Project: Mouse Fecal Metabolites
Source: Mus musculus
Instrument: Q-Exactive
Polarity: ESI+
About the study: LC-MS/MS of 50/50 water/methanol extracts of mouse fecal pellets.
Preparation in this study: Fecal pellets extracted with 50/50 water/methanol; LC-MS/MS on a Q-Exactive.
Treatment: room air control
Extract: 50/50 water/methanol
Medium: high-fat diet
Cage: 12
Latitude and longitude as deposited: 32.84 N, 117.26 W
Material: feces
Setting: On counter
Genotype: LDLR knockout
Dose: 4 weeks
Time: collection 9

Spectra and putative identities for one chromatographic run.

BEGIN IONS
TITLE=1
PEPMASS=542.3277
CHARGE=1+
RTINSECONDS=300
184.074 999 C5H15NO4P+
104.107 721 C5H14NO+
86.096 199 C5H12N+
125.000 67 C2H6O4P+
542.324 58 C28H49NO7P+ precursor
60.081 50 C3H10N+
185.077 49
105.110 43
END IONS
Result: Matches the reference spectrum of LPC 20:5: C28H48NO7P, ion [M+H]+. The chain is known only by its carbons and double bonds.

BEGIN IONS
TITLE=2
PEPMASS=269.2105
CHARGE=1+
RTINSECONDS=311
155.107 999 C9H15O2+
125.096 260 C8H13O+
141.128 202 C9H17O+
223.206 164 C15H27O+ (CH2O2 lost)
81.070 160 C6H9+
251.200 158 C16H27O2+ (H2O lost)
95.085 148 C7H11+
156.110 125
109.101 117 C8H13+
67.055 106 C5H7+
END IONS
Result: Ion formula C16H29O3+; adduct and structure open. (p = 0.99)

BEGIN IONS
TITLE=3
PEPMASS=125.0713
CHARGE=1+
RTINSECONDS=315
125.073 999
84.044 544 C4H6NO+ (C2H3N lost)
83.060 292 C4H7N2+ (C2H2O lost)
84.960 232
107.060 184 C6H7N2+ (H2O lost)
84.056 127
85.040 101 C3H5N2O+ (C3H4 lost)
80.050 96 C5H6N+ (CH3NO lost)
108.045 95 C6H6NO+ (NH3 lost)
110.025 76
END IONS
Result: Ion formula C6H9N2O+; adduct and structure open. (p = 0.97)

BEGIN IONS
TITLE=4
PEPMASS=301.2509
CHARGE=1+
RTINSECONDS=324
283.241 999 C21H31+ (H2O lost)
301.252 442 C21H33O+ precursor
135.117 431 C10H15+
95.085 418 C7H11+
81.070 411 C6H9+
147.117 348 C11H15+
109.101 305 C8H13+
133.101 303 C10H13+
119.086 292 C9H11+
284.245 290
END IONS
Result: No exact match. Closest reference: FA 20:4;O ([M+H-H2O]+ 303.2319), shifted by -1.9793 (+CH2 -O). That gives C21H33O+. Treat the relationship as a lead only.

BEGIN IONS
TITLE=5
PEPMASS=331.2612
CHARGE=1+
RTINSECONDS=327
91.054 999 C7H7+
331.262 673 C22H35O2+ precursor
240.268 546
95.085 491 C7H11+
81.070 429 C6H9+
58.066 333
121.101 322 C9H13+
109.101 272 C8H13+
67.055 256 C5H7+
133.101 230 C10H13+
END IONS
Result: Ion formula C22H35O2+; adduct and structure open. (p = 1.00)

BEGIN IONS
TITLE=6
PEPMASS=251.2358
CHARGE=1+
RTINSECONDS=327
95.085 999 C7H11+
251.236 834 C17H31O+ precursor
169.159 634 C11H21O+ (C6H10 lost)
81.070 554 C6H9+
109.101 432 C8H13+
57.070 355 C4H9+
69.070 310 C5H9+
67.054 291 C5H7+
229.052 276
83.086 265 C6H11+
END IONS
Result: Ion formula C17H31O+; adduct and structure open. Class: Organooxygen compounds. (p = 1.00)

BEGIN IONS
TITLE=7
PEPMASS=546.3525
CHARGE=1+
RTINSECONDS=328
104.107 999 C5H14NO+
487.280 248 C23H45NaO7P+ (C3H9N lost)
146.982 170 C2H5NaO4P+
86.096 166 C5H12N+
488.283 75
546.353 72 C26H54NNaO7P+ precursor
105.110 58
341.305 55 C21H41O3+
END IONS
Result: Ion formula C26H54NNaO7P+; adduct and structure open. Class: Glycerophospholipids. (p = 1.00)

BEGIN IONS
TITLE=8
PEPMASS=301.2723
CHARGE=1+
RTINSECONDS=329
57.070 999 C4H9+
95.085 826 C7H11+
71.086 816 C5H11+
81.070 763 C6H9+
69.070 670 C5H9+
83.086 641 C6H11+
135.117 633 C10H15+
133.101 615 C10H13+
121.101 537 C9H13+
109.101 536 C8H13+
END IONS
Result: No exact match. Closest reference: FA 18:2;O ([M+H]+ 297.2424), shifted by +4.0313 (+H4). That gives C18H36O3 ([M+H]+). Reads as four more hydrogens. The link is tentative.

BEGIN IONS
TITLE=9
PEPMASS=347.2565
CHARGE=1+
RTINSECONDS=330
81.070 999 C6H9+
95.085 817 C7H11+
93.070 794 C7H9+
131.086 741 C10H11+
133.101 731 C10H13+
121.101 638 C9H13+
91.054 600 C7H7+
119.086 577 C9H11+
135.117 576 C10H15+
67.055 575 C5H7+
END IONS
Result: Ion formula C22H35O3+; adduct and structure open. (p = 1.00)
